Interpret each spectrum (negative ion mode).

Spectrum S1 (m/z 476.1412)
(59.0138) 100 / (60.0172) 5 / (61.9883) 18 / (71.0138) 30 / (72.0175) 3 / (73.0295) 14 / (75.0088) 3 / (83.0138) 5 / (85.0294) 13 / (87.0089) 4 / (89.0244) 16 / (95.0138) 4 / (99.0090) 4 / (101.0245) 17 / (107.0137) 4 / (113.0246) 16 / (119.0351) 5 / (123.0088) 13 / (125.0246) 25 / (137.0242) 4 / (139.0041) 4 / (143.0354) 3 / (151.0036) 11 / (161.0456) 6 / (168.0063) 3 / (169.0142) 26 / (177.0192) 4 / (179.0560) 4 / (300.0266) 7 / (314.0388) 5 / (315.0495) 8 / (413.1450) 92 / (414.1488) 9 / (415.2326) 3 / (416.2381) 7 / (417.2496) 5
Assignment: The ion is C19H26NO13-. (p = 0.99). Energy setting: 27.5.
Peak assignments: m/z 59.0138 C2H3O2-; m/z 71.0138 C3H3O2-; m/z 73.0295 C3H5O2-; m/z 83.0138 C4H3O2-; m/z 85.0294 C4H5O2-; m/z 87.0089 C3H3O3-; m/z 89.0244 C3H5O3-; m/z 101.0245 C4H5O3-; m/z 113.0246 C5H5O3-; m/z 119.0351 C4H7O4-; m/z 125.0246 C6H5O3-; m/z 137.0242 C7H5O3-; m/z 161.0456 C6H9O5-; m/z 169.0142 C7H5O5-

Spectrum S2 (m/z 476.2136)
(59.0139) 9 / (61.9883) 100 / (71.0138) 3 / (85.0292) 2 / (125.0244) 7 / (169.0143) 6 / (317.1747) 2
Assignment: Precursor ion composition C21H34NO11-; no structure assigned. Energy setting: 27.5.
Peak assignments: m/z 59.0139 C2H3O2-; m/z 125.0244 C6H5O3-; m/z 169.0143 C7H5O5-

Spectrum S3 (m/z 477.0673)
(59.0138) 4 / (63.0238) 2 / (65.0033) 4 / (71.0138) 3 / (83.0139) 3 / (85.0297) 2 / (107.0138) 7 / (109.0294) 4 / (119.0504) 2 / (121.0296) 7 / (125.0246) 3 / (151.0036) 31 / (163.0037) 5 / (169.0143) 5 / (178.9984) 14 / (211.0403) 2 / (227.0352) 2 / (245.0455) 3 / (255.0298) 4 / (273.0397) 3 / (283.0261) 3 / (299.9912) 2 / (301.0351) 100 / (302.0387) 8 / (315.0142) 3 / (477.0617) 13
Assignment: [M-H]-, C21H18O13, O=C(O)C1OC(Oc2c(-c3ccc(O)c(O)c3)oc3cc(O)cc(O)c3c2=O)C(O)C(O)C1O, Quercetin-3-O-glucuronide [level 2] Stereochemistry is not determined. (Flavonoids). Energy setting: 27.5.
Peak assignments: m/z 59.0138 C2H3O2-; m/z 63.0238 C5H3-; m/z 65.0033 C4HO-; m/z 71.0138 C3H3O2-; m/z 83.0139 C4H3O2-; m/z 85.0297 C4H5O2-; m/z 109.0294 C6H5O2-; m/z 121.0296 C7H5O2-; m/z 169.0143 C7H5O5-; m/z 211.0403 C13H7O3-; m/z 227.0352 C13H7O4-; m/z 245.0455 C13H9O5-; m/z 301.0351 C15H9O7-

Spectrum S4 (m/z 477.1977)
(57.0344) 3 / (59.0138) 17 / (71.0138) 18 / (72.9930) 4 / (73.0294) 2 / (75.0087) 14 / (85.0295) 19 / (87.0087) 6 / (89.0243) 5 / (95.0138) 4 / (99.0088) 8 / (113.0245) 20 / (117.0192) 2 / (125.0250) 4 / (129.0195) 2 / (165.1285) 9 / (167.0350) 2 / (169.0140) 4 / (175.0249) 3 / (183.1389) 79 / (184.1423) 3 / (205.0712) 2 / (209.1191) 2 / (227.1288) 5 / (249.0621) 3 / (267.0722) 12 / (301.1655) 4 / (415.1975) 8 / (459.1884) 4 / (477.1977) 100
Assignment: The ion is C21H33O12-. (p = 0.99). Energy setting: 27.5.
Peak assignments: m/z 59.0138 C2H3O2-; m/z 71.0138 C3H3O2-; m/z 72.9930 C2HO3-; m/z 75.0087 C2H3O3-; m/z 85.0295 C4H5O2-; m/z 87.0087 C3H3O3-; m/z 89.0243 C3H5O3-; m/z 95.0138 C5H3O2-; m/z 99.0088 C4H3O3-; m/z 113.0245 C5H5O3-; m/z 125.0250 C6H5O3-; m/z 165.1285 C11H17O-; m/z 169.0140 C7H5O5-; m/z 183.1389 C11H19O2-; m/z 227.1288 C12H19O4-; m/z 267.0722 C9H15O9-; m/z 301.1655 C15H25O6-; m/z 415.1975 C20H31O9-; m/z 459.1884 C21H31O11-; m/z 477.1977 C21H33O12- (precursor)

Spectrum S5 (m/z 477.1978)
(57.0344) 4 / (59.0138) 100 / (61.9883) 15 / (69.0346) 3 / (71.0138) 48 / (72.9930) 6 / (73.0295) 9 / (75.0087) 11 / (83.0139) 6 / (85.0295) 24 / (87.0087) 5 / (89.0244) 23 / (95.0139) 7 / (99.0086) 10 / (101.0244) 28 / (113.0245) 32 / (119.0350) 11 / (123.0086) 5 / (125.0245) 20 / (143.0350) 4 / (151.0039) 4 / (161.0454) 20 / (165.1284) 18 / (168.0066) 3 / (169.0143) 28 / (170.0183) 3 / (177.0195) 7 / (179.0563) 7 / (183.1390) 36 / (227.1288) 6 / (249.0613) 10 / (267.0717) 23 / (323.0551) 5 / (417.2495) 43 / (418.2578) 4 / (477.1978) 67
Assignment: The ion is C21H33O12-. (p = 1.00). Energy setting: 27.5.
Peak assignments: m/z 57.0344 C3H5O-; m/z 59.0138 C2H3O2-; m/z 71.0138 C3H3O2-; m/z 72.9930 C2HO3-; m/z 73.0295 C3H5O2-; m/z 75.0087 C2H3O3-; m/z 83.0139 C4H3O2-; m/z 85.0295 C4H5O2-; m/z 87.0087 C3H3O3-; m/z 89.0244 C3H5O3-; m/z 95.0139 C5H3O2-; m/z 99.0086 C4H3O3-; m/z 101.0244 C4H5O3-; m/z 113.0245 C5H5O3-; m/z 119.0350 C4H7O4-; m/z 125.0245 C6H5O3-; m/z 161.0454 C6H9O5-; m/z 165.1284 C11H17O-; m/z 169.0143 C7H5O5-; m/z 177.0195 C9H5O4-; m/z 179.0563 C6H11O6-; m/z 183.1390 C11H19O2-; m/z 227.1288 C12H19O4-; m/z 249.0613 C9H13O8-; m/z 267.0717 C9H15O9-; m/z 477.1978 C21H33O12- (precursor)

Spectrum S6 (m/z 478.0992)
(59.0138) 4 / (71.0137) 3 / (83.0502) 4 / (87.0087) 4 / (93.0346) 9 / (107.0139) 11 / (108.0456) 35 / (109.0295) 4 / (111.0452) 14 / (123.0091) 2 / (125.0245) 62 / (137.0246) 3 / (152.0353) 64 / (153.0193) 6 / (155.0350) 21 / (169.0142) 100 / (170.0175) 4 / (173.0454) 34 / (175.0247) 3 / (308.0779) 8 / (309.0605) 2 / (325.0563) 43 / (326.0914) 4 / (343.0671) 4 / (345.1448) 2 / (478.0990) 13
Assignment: Ion formula probably C21H20NO12-. (p = 0.83). Energy setting: 27.5.
Peak assignments: m/z 87.0087 C3H3O3-; m/z 93.0346 C6H5O-; m/z 108.0456 C6H6NO-; m/z 111.0452 C6H7O2-; m/z 125.0245 C6H5O3-; m/z 152.0353 C7H6NO3-; m/z 153.0193 C7H5O4-; m/z 155.0350 C7H7O4-; m/z 169.0142 C7H5O5-; m/z 173.0454 C7H9O5-; m/z 308.0779 C14H14NO7-; m/z 325.0563 C14H13O9-; m/z 343.0671 C14H15O10-; m/z 478.0990 C21H20NO12- (precursor)

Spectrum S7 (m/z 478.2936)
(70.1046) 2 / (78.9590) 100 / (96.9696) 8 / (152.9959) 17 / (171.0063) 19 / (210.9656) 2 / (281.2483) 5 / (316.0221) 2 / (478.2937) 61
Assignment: Likely formula C23H46NO7P ([M-H]-, ion C23H45NO7P-). Class: Glycerophospholipids. (p = 0.99). Energy setting: 27.5.
Peak assignments: m/z 78.9590 O3P-; m/z 96.9696 H2O4P-; m/z 152.9959 C3H6O5P-; m/z 171.0063 C3H8O6P-; m/z 281.2483 C18H33O2-; m/z 478.2937 C23H45NO7P- (precursor)
Possible structures for C23H46NO7P [M-H]- (probability): 49% GP-NAE 18:1, CCCCCCCCC=CCCCCCCCC(=O)NCCOP(=O)(O)OCC(O)CO; 8% CCCCCCCCC=CCCCCCCCC(=O)C(CN)OP(=O)(O)OCC(O)CO; 43% not listed

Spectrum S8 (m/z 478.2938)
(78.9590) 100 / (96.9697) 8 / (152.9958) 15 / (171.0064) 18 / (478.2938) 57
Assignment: Likely formula C23H46NO7P ([M-H]-, ion C23H45NO7P-). (p = 0.99). Energy setting: 27.5.
Peak assignments: m/z 78.9590 O3P-; m/z 96.9697 H2O4P-; m/z 152.9958 C3H6O5P-; m/z 171.0064 C3H8O6P-; m/z 478.2938 C23H45NO7P- (precursor)
Possible structures for C23H46NO7P [M-H]- (probability): 49% GP-NAE 18:1, CCCCCCCCC=CCCCCCCCC(=O)NCCOP(=O)(O)OCC(O)CO; 8% CCCCCCCCC=CCCCCCCCC(=O)C(CN)OP(=O)(O)OCC(O)CO; 43% not listed

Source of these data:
Organism listed for the study: Calliandra haematocephala
Acquired on: Q Exactive
Title: Reference metabolome of Calliandra haematocephala, several tissues, redundant spectra removed
